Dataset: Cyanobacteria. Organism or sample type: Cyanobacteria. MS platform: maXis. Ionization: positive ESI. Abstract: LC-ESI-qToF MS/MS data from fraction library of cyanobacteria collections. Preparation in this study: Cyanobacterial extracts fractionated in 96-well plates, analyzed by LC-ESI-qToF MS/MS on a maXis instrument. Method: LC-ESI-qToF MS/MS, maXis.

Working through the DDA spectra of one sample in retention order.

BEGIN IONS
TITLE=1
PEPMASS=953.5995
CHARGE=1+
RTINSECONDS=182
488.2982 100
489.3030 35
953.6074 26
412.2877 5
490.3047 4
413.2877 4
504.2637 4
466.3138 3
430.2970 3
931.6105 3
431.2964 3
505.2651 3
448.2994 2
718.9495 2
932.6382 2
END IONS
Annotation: Ion formula C52H86N2NaO12+; adduct and structure open. Class: Steroids and steroid derivatives.

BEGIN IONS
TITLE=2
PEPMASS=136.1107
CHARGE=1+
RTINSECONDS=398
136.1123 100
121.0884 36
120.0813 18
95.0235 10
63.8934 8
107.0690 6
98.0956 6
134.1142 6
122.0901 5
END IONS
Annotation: Ion formula C9H14N+; adduct and structure open.
Peaks: 98.0956 C6H12N+ (C3H2 lost); 120.0813 C8H10N+ (CH4 lost); 136.1123 C9H14N+ (precursor)
